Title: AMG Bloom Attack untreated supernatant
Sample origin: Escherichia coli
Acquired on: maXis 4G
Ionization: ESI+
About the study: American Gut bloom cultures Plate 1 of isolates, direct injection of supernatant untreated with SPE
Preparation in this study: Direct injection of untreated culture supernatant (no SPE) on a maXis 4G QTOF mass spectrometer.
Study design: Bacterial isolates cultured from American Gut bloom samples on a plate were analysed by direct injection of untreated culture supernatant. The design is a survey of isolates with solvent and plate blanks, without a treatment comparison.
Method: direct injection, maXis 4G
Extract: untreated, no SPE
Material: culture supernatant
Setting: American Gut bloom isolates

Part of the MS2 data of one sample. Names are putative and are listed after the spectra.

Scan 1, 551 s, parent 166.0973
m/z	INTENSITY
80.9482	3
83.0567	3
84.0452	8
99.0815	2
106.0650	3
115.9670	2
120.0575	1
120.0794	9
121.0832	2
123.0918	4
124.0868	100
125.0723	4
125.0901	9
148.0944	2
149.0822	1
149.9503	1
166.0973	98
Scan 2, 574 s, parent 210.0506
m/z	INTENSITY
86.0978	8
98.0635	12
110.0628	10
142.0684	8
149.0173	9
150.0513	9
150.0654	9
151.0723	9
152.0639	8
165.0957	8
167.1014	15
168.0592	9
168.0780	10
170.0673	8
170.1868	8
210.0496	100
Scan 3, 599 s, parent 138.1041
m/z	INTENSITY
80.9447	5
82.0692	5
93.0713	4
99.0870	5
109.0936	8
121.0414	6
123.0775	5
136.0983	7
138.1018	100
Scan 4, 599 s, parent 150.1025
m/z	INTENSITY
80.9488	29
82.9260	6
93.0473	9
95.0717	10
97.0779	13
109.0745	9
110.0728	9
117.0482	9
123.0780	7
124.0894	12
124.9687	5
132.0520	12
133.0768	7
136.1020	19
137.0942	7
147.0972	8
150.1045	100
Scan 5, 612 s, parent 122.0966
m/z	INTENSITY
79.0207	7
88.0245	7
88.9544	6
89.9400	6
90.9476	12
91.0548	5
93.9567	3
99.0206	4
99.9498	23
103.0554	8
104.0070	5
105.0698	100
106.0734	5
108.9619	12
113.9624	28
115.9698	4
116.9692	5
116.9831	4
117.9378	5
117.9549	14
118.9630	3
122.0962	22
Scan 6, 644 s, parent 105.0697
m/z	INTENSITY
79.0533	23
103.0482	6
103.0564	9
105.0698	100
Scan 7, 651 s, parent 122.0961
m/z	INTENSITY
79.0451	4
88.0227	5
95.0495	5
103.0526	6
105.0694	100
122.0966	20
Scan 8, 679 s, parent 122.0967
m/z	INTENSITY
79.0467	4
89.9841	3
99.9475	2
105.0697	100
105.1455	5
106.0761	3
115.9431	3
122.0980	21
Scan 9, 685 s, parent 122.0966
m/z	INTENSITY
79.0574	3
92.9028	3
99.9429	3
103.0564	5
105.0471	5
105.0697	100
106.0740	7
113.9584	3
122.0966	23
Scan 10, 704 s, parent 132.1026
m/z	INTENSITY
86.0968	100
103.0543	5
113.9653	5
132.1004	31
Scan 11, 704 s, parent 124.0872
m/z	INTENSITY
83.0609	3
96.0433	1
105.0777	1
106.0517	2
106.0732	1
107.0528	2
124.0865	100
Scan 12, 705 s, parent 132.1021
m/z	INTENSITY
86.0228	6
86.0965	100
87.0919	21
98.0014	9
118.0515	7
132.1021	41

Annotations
1 (166.0973): C8H12N3O+; most likely C8H11N3O as [M+H]+. No structure assigned.
Peaks:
  m/z 166.0973 C8H12N3O+ precursor
  m/z 124.0868 C6H10N3+ loss of C2H2O
  m/z 84.0452 C4H6NO+ loss of C4H6N2
2 (210.0506): Not annotated.
3 (138.1041): Unknown.
4 (150.1025): No annotation.
5 (122.0966): Ion formula C8H12N+; adduct and structure open. Class: Benzene and substituted derivatives. (p = 0.98).
Peaks:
  m/z 122.0962 C8H12N+ precursor
  m/z 105.0698 C8H9+ loss of NH3
  m/z 91.0548 C7H7+ loss of CH5N
6 (105.0697): Ion formula C8H9+; adduct and structure open.
Candidates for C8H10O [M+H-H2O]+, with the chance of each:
  1-Phenylethanol, CC(O)c1ccccc1 (0.10)
  2-Phenylethanol, OCCc1ccccc1 (0.04)
  3-methylbenzyl alcohol, Cc1cccc(CO)c1 (0.03)
  something else (0.83)
Peaks:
  m/z 105.0698 C8H9+ precursor
  m/z 79.0533 C6H7+ loss of C2H2
7 (122.0961): Ion formula C8H12N+; adduct and structure open. (p = 1.00).
Peaks:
  m/z 122.0966 C8H12N+ precursor
  m/z 105.0694 C8H9+ loss of NH3
8 (122.0967): Ion formula C8H12N+; adduct and structure open. (p = 1.00).
Peaks:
  m/z 122.0980 C8H12N+ precursor
  m/z 105.0697 C8H9+ loss of NH3
9 (122.0966): Ion formula C8H12N+; adduct and structure open. (p = 1.00).
Peaks:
  m/z 122.0966 C8H12N+ precursor
  m/z 105.0697 C8H9+ loss of NH3
10 (132.1026): C6H14NO2+; most likely C6H13NO2 as [M+H]+. No structure assigned. Class: Carboxylic acids and derivatives. (p = 0.95).
Candidates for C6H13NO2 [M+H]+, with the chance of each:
  Isoleucine, CCC(C)C(N)C(=O)O (0.30)
  Leucine, CC(C)CC(N)C(=O)O (0.05)
  something else (0.65)
Peaks:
  m/z 86.0968 C5H12N+ loss of CH2O2
11 (124.0872): Ion formula C6H10N3+; adduct and structure open.
Peaks:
  m/z 124.0865 C6H10N3+ precursor
  m/z 106.0517 C6H6N2+•
  m/z 83.0609 C4H7N2+ loss of C2H3N
12 (132.1021): C6H14NO2+; most likely C6H13NO2 as [M+H]+. No structure assigned. (p = 0.94).
Candidates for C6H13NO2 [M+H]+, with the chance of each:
  Isoleucine, CCC(C)C(N)C(=O)O (0.30)
  Leucine, CC(C)CC(N)C(=O)O (0.04)
  something else (0.66)
Peaks:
  m/z 132.1021 C6H14NO2+ precursor
  m/z 86.0965 C5H12N+ loss of CH2O2
